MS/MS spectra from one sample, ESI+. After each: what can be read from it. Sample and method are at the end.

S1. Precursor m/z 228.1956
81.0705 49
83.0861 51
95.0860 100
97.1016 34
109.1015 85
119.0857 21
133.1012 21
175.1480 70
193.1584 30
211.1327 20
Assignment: Ion formula C13H26NO2+; adduct and structure open. Class: Fatty Acyls. Confidence 1.00. Retention 246 s.
Peak formulas, by exact mass: m/z 81.0705 C6H9+ | m/z 83.0861 C6H11+ | m/z 95.0860 C7H11+ | m/z 97.1016 C7H13+ | m/z 109.1015 C8H13+ | m/z 119.0857 C9H11+ | m/z 175.1480 C13H19+ loss of 2 H2O + NH3 | m/z 193.1584 C13H21O+ loss of H2O + NH3

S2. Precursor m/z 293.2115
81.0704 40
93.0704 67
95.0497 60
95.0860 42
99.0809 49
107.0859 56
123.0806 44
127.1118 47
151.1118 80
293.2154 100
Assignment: No annotation. Retention 250 s.

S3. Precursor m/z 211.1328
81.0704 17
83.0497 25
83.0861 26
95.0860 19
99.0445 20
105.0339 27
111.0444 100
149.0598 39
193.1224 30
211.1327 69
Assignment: Ion formula C12H19O3+; adduct and structure open. Confidence 1.00. Retention 251 s.
Peak formulas, by exact mass: m/z 81.0704 C6H9+ | m/z 83.0497 C5H7O+ | m/z 83.0861 C6H11+ | m/z 95.0860 C7H11+ | m/z 99.0445 C5H7O2+ | m/z 105.0339 C7H5O+ | m/z 111.0444 C6H7O2+ | m/z 149.0598 C9H9O2+ loss of C3H10O | m/z 193.1224 C12H17O2+ loss of H2O | m/z 211.1327 C12H19O3+ precursor

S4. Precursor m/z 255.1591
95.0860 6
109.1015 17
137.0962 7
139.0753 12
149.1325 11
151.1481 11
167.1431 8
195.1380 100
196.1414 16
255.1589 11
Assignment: Ion formula C14H23O4+; adduct and structure open. Confidence 0.99. Retention 252 s.
Peak formulas, by exact mass: m/z 95.0860 C7H11+ | m/z 109.1015 C8H13+ | m/z 137.0962 C9H13O+ | m/z 139.0753 C8H11O2+ | m/z 149.1325 C11H17+ | m/z 151.1481 C11H19+ | m/z 167.1431 C11H19O+ loss of C3H4O3 | m/z 195.1380 C12H19O2+ loss of C2H4O2 | m/z 255.1589 C14H23O4+ precursor

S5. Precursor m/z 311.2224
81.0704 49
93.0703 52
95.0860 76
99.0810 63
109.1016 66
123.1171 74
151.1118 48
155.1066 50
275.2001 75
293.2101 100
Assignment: Ion formula C18H31O4+; adduct and structure open. Confidence 1.00. Retention 254 s.
Peak formulas, by exact mass: m/z 81.0704 C6H9+ | m/z 93.0703 C7H9+ | m/z 95.0860 C7H11+ | m/z 99.0810 C6H11O+ | m/z 109.1016 C8H13+ | m/z 123.1171 C9H15+ | m/z 151.1118 C10H15O+ | m/z 155.1066 C9H15O2+ | m/z 275.2001 C18H27O2+ loss of 2 H2O | m/z 293.2101 C18H29O3+ loss of H2O

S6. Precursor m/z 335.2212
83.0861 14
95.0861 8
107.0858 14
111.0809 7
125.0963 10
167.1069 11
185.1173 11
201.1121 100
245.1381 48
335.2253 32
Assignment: Ion formula C20H31O4+; adduct and structure open. Confidence 1.00. Retention 265 s.
Peak formulas, by exact mass: m/z 83.0861 C6H11+ | m/z 95.0861 C7H11+ | m/z 107.0858 C8H11+ | m/z 111.0809 C7H11O+ | m/z 167.1069 C10H15O2+ | m/z 185.1173 C10H17O3+ | m/z 201.1121 C10H17O4+ | m/z 335.2253 C20H31O4+ precursor

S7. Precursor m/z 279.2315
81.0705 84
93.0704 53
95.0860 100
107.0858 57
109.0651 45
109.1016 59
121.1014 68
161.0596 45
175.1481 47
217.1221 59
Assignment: Ion formula C18H31O2+; adduct and structure open. Confidence 1.00. Retention 272 s.
Peak formulas, by exact mass: m/z 81.0705 C6H9+ | m/z 93.0704 C7H9+ | m/z 95.0860 C7H11+ | m/z 107.0858 C8H11+ | m/z 109.0651 C7H9O+ | m/z 109.1016 C8H13+ | m/z 121.1014 C9H13+ | m/z 175.1481 C13H19+

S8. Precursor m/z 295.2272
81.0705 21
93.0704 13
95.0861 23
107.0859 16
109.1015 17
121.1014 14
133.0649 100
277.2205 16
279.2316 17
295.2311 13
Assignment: Ion formula C18H31O3+; adduct and structure open. Confidence 1.00. Retention 292 s.
Peak formulas, by exact mass: m/z 81.0705 C6H9+ | m/z 93.0704 C7H9+ | m/z 95.0861 C7H11+ | m/z 107.0859 C8H11+ | m/z 109.1015 C8H13+ | m/z 121.1014 C9H13+ | m/z 133.0649 C9H9O+

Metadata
Listed for the study as a whole: Homo sapiens, environmental samples
Mass spectrometer: Orbitrap (Q-Exactive)
Study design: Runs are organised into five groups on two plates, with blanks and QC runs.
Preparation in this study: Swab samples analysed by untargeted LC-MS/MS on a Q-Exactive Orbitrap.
Material: swab
Accession: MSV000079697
